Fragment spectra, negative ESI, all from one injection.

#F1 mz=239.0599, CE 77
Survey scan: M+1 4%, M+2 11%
vs (over 50%) at m/z 223.029 [C7H11O6S- (CH4 lost)].
s (20 to 50%) at m/z 74.991 [C2H3OS-].
m (5 to 20%) at m/z 59.967 / 91.022 [C3H7OS-].
w (up to 5%) at m/z 195.176.
Best formula C8H16O6S as [M-H]-; not identified further. Retention time: 0.7 min.

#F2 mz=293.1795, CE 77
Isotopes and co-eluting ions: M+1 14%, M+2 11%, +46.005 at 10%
vs (over 50%) at m/z 96.960 [HO4S-] / 293.180 [C14H29O4S- (precursor)].
s (20 to 50%) at m/z 79.957 / 221.155 [C14H21O2- (H8O2S lost)] / 236.105.
m (5 to 20%) at m/z 95.953 / 220.147.
Tentative: Myristyl sulfate (C14H30O4S, [M-H]-), O=S(=O)(O)OCCCCCCCCCCCCCC, or a close isomer. Branching and double-bond position are not determined by this spectrum. Compound class: Organic sulfuric acids and derivatives. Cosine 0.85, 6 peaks. Retention time: 0.8 min.

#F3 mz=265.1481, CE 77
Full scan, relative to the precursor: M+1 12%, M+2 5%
vs (over 50%) at m/z 96.960 [HO4S-] / 265.148 [C12H25O4S- (precursor)].
s (20 to 50%) at m/z 79.957.
m (5 to 20%) at m/z 95.952.
w (up to 5%) at m/z 59.014 [C2H3O2-].
Dodecyl sulfate, CCCCCCCCCCCCOS(=O)(=O)O or a close isomer (C12H26O4S, [M-H]-). Likely class: Organic sulfuric acids and derivatives. Retention time: 0.8 min.
Possible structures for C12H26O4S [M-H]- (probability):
  Dodecyl sulfate, CCCCCCCCCCCCOS(=O)(=O)O (0.91)
  something else (0.09)

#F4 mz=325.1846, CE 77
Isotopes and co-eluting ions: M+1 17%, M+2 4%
vs (over 50%) at m/z 325.185 [C18H29O3S- (precursor)].
m (5 to 20%) at m/z 79.957 / 119.050 [C8H7O-] / 183.012 [C8H7O3S-].
w (up to 5%) at m/z 93.035 [C6H5O-] / 170.005 / 184.020 [C8H8O3S-•] / 197.028 [C9H9O3S-].
The ion is C18H29O3S-. Likely class: Benzene and substituted derivatives. Retention time: 0.8 min.

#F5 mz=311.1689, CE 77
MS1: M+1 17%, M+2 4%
vs (over 50%) at m/z 311.169 [C17H27O3S- (precursor)].
m (5 to 20%) at m/z 79.957 / 119.050 [C8H7O-] / 183.012 [C8H7O3S-].
w (up to 5%) at m/z 93.035 [C6H5O-] / 184.020 [C8H8O3S-•] / 197.028 [C9H9O3S-].
Ion C17H27O3S-, likely [M-H]- of C17H28O3S; structure open. Likely class: Benzene and substituted derivatives. Retention time: 0.8 min.
Possible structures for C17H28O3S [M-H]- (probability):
  4-undecan-3-ylbenzenesulfonic acid, CCCCCCCCC(CC)c1ccc(S(=O)(=O)O)cc1 (0.14)
  4-undecan-2-ylbenzenesulfonic acid, CCCCCCCCCC(C)c1ccc(S(=O)(=O)O)cc1 (0.08)
  something else (0.78)

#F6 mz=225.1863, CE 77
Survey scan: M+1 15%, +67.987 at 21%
vs (over 50%) at m/z 225.186 [C14H25O2- (precursor)].
w (up to 5%) at m/z 73.030 [C3H5O2-] / 74.991 / 97.066 [C6H9O-] / 99.046 [C5H7O2-] / 168.079 / 181.160 [C12H21O- (C2H4O lost)] / 207.176 [C14H23O- (H2O lost)].
The ion is C14H25O2-. May be an in-source fragment. Retention time: 0.8 min.

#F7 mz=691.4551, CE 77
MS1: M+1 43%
vs (over 50%) at m/z 253.217 [C16H29O2-].
s (20 to 50%) at m/z 78.959 [O3P-] / 227.202 [C14H27O2-].
m (5 to 20%) at m/z 152.996 [C3H6O5P-] / 225.186 [C14H25O2-] / 255.233 [C16H31O2-].
w (up to 5%) at m/z 171.007 [C3H8O6P-] / 199.170 [C12H23O2-] / 281.249 [C18H33O2-] / 691.455 [C36H68O10P- (precursor)].
[M-H]- of PG 14:0_16:1, C36H69O10P (rule-based lipid annotation). Retention time: 0.8 min.

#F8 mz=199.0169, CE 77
vs (over 50%) at m/z 125.988 [C6H3ClO-•] / 170.986 [C7H4ClO3- (C2H4 lost)] / 199.017 [C9H8ClO3- (precursor)].
s (20 to 50%) at m/z 126.996 [C6H4ClO- (C3H4O2 lost)].
m (5 to 20%) at m/z 169.978 [C7H3ClO3-•].
Ion C9H8ClO3-, likely [M-H]- of C9H9ClO3; structure open. Likely class: Benzene and substituted derivatives. Retention time: 0.8 min.

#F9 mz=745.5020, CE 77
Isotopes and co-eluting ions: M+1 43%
vs (over 50%) at m/z 253.217 [C16H29O2-] / 281.249 [C18H33O2-].
s (20 to 50%) at m/z 78.959 [O3P-].
m (5 to 20%) at m/z 152.996 [C3H6O5P-] / 279.233 [C18H31O2-] / 745.503 [C40H74O10P- (precursor)].
w (up to 5%) at m/z 171.007 [C3H8O6P-].
Fragments are those of a phosphatidylglycerol (or its isomer BMP). Mass fits PG 16:1_18:1, C40H75O10P, as [M-H]-. Retention time: 0.8 min.

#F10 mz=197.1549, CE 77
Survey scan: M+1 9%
vs (over 50%) at m/z 197.155 [C12H21O2- (precursor)].
m (5 to 20%) at m/z 59.014 [C2H3O2-].
w (up to 5%) at m/z 56.944 / 66.989 / 99.045 [C5H7O2- (C7H14 lost)] / 153.129 [C10H17O- (C2H4O lost)] / 178.984 / 182.074.
Ion C12H21O2-, likely [M-H]- of C12H22O2; structure open. Retention time: 0.8 min.

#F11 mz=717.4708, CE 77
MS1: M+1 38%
vs (over 50%) at m/z 253.217 [C16H29O2-].
m (5 to 20%) at m/z 78.959 [O3P-] / 152.996 [C3H6O5P-] / 281.249 [C18H33O2-] / 282.252.
w (up to 5%) at m/z 255.233 [C16H31O2-].
Level 3: PG 16:1_16:1 | C38H71O10P | [M-H]-. Double-bond positions are not determined. Retention time: 0.9 min.

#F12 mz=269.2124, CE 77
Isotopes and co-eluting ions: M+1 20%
vs (over 50%) at m/z 59.014 [C2H3O2-] / 269.213 [C16H29O3- (precursor)].
m (5 to 20%) at m/z 72.993 [C2HO3-] / 225.223 [C15H29O- (CO2 lost)].
w (up to 5%) at m/z 251.201 [C16H27O2- (H2O lost)].
The ion is C16H29O3-. May be an in-source fragment. Retention time: 0.9 min.

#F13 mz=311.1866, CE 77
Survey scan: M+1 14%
vs (over 50%) at m/z 223.207 [C15H27O- (C2O4 lost)].
m (5 to 20%) at m/z 79.958 / 119.050 [C8H7O-] / 183.012 / 249.185 [C16H25O2- (CH2O3 lost)] / 267.197 [C16H27O3- (CO2 lost)].
Ion C17H27O5-, likely [M-H]- of C17H28O5; structure open. Retention time: 0.9 min.
Possible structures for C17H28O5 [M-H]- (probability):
  11-(2-hydroxy-3,4-dimethyl-5-oxofuran-2-yl)undecanoic acid, CC1=C(C)C(O)(CCCCCCCCCCC(=O)O)OC1=O (0.19)
  COC(C)(C)CCCC(C)CC=C(C(=O)O)C(C)=CC(=O)O (0.15)
  5-oxo-2-(1-oxododecan-2-yl)oxolane-2-carboxylic acid, CCCCCCCCCCC(C=O)C1(C(=O)O)CCC(=O)O1 (0.03)
  something else (0.63)

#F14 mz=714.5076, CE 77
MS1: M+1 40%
vs (over 50%) at m/z 253.217 [C16H29O2-] / 281.249 [C18H33O2-].
m (5 to 20%) at m/z 78.959 [O3P-] / 140.012 [C2H7NO4P-].
phosphatidylethanolamine; PE 16:1_18:1; C39H74NO8P; [M-H]-. Retention time: 0.9 min.

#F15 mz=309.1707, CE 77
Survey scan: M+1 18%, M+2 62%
vs (over 50%) at m/z 99.009 [C4H3O3-] / 209.155 [C13H21O2-].
s (20 to 50%) at m/z 152.085 [C9H12O2-•].
m (5 to 20%) at m/z 55.019 [C3H3O-] / 95.014 [C5H3O2-] / 96.960 / 117.020 [C4H5O4-] / 167.107 [C10H15O2-] / 190.101 / 203.083 / 208.110 / 247.171 [C16H23O2- (CH2O3 lost)] / 265.182 [C16H25O3- (CO2 lost)] / 309.175 [C17H25O5- (precursor)].
w (up to 5%) at m/z 137.062 [C8H9O2-] / 162.105 / 179.108 [C11H15O2-] / 221.193.
The ion is C17H25O5-. Retention time: 0.9 min.

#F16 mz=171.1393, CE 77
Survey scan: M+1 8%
vs (over 50%) at m/z 171.139 [C10H19O2- (precursor)].
w (up to 5%) at m/z 47.035 / 59.014 [C2H3O2-] / 71.050 [C4H7O-] / 103.889 / 127.113 [C8H15O- (C2H4O lost)] / 153.093.
Ion C10H19O2-, likely [M-H]- of C10H20O2; structure open. Retention time: 0.9 min.

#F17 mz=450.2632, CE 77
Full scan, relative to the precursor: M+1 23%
vs (over 50%) at m/z 253.218 [C16H29O2-].
m (5 to 20%) at m/z 78.959 [O3P-].
Lipid: LPE 16:1 (C21H42NO7P, [M-H]-). Retention time: 0.9 min.

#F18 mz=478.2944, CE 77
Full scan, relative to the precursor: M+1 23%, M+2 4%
vs (over 50%) at m/z 281.249 [C18H33O2-].
m (5 to 20%) at m/z 78.959 [O3P-].
w (up to 5%) at m/z 196.038 [C5H11NO5P-].
lysophosphatidylethanolamine; LPE 18:1; C23H46NO7P; [M-H]-. Retention time: 0.9 min.

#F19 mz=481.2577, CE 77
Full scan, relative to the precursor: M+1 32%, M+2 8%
vs (over 50%) at m/z 253.217 [C16H29O2-].
m (5 to 20%) at m/z 78.959 [O3P-] / 152.996 [C3H6O5P-].
[M-H]- of LPG 16:1, C22H43O9P (rule-based lipid annotation). Retention time: 0.9 min.

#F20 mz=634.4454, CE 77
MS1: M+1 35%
vs (over 50%) at m/z 199.171 [C12H23O2-] / 227.202 [C14H27O2-].
s (20 to 50%) at m/z 78.959 [O3P-] / 255.233 [C16H31O2-].
m (5 to 20%) at m/z 140.012 [C2H7NO4P-].
w (up to 5%) at m/z 196.039 [C5H11NO5P-].
Fragments are those of a phosphatidylethanolamine. Mass fits PE 28:0, C33H66NO8P, as [M-H]-. Retention time: 0.9 min.

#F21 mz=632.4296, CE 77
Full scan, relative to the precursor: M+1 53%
vs (over 50%) at m/z 199.170 [C12H23O2-] / 253.218 [C16H29O2-].
s (20 to 50%) at m/z 78.959 [O3P-] / 225.187 [C14H25O2-].
m (5 to 20%) at m/z 140.012 [C2H7NO4P-] / 227.203.
[M-H]- of PE 12:0_16:1, C33H64NO8P (rule-based lipid annotation). Retention time: 0.9 min.

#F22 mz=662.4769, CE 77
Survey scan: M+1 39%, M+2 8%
vs (over 50%) at m/z 227.202 [C14H27O2-].
s (20 to 50%) at m/z 255.233 [C16H31O2-].
m (5 to 20%) at m/z 78.959 [O3P-].
w (up to 5%) at m/z 140.012 [C2H7NO4P-].
PE 14:0_16:0, C35H70NO8P, [M-H]-; phosphatidylethanolamine by its class-specific fragments. Retention time: 1.0 min.

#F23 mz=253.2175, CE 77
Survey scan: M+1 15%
vs (over 50%) at m/z 253.218 [C16H29O2- (precursor)].
m (5 to 20%) at m/z 209.155 [C13H21O2- (C3H8 lost)].
w (up to 5%) at m/z 162.009 / 207.088.
The ion is C16H29O2-. May be an in-source fragment. Retention time: 1.0 min.

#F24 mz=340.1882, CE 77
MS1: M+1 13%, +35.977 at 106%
vs (over 50%) at m/z 116.072 [C5H10NO2-].
s (20 to 50%) at m/z 130.087 [C6H12NO2-] / 223.110 [C11H15N2O3-] / 296.199 / 340.188 [C16H26N3O5- (precursor)].
m (5 to 20%) at m/z 53.978 / 82.030 [C4H4NO-] / 103.894 / 127.052 [C5H7N2O2-] / 180.104 [C10H14NO2-] / 183.114 [C9H15N2O2-] / 185.166 [C10H21N2O-] / 300.678.
The ion is C16H26N3O5-. Retention time: 1.0 min.

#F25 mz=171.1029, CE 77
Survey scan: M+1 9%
vs (over 50%) at m/z 171.103 [C9H15O3- (precursor)].
s (20 to 50%) at m/z 71.051 [C4H7O-] / 127.113 [C8H15O- (CO2 lost)] / 153.092 [C9H13O2- (H2O lost)].
m (5 to 20%) at m/z 70.907.
The ion is C9H15O3-. Retention time: 1.1 min.

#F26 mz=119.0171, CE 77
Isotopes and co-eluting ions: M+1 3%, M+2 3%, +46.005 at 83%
vs (over 50%) at m/z 76.970 [CHO2S- (C3H6 lost)] / 119.017 [C4H7O2S- (precursor)].
m (5 to 20%) at m/z 59.967 / 60.975 [CHOS- (C3H6O lost)].
w (up to 5%) at m/z 53.951 / 94.981 / 101.007 [C4H5OS- (H2O lost)] / 115.064.
Best ion formula, uncertain: C4H7O2S-. Likely class: Sulfonyls. Retention time: 1.1 min.

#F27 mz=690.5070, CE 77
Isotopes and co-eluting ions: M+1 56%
vs (over 50%) at m/z 255.233 [C16H31O2-].
s (20 to 50%) at m/z 254.221.
m (5 to 20%) at m/z 78.959 [O3P-] / 140.012 [C2H7NO4P-] / 253.218 [C16H29O2-] / 256.237.
PE 16:0_16:0, C37H74NO8P, [M-H]-; phosphatidylethanolamine by its class-specific fragments. The spectrum gives chain length, not branching or attachment site. Retention time: 1.3 min.

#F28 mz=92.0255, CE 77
vs (over 50%) at m/z 65.015 [C3HN2- (HCN lost)] / 92.026 [C4H2N3- (precursor)].
m (5 to 20%) at m/z 41.015 / 50.004 [C3N- (CH2N2 lost)].
w (up to 5%) at m/z 58.958.
Ion C4H2N3-, likely [M-H]- of C4H3N3; structure open. Retention time: 1.3 min.

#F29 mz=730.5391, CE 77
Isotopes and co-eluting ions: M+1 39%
vs (over 50%) at m/z 295.264 [C19H35O2-].
s (20 to 50%) at m/z 78.959 [O3P-] / 255.233 [C16H31O2-] / 281.249 [C18H33O2-].
m (5 to 20%) at m/z 140.012 [C2H7NO4P-] / 253.218 [C16H29O2-] / 267.233 [C17H31O2-] / 269.249 [C17H33O2-].
w (up to 5%) at m/z 196.038 [C5H11NO5P-].
[M-H]- of PE 35:1, C40H78NO8P (rule-based lipid annotation). Retention time: 1.4 min.

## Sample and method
Organism: Escherichia coli
Acquired on: Thermo Orbitrap Exploris 240
Sample metadata: material: bacterial cell pellet; strain: clinical isolate; dose: 4x MIC; time: 0 h
Data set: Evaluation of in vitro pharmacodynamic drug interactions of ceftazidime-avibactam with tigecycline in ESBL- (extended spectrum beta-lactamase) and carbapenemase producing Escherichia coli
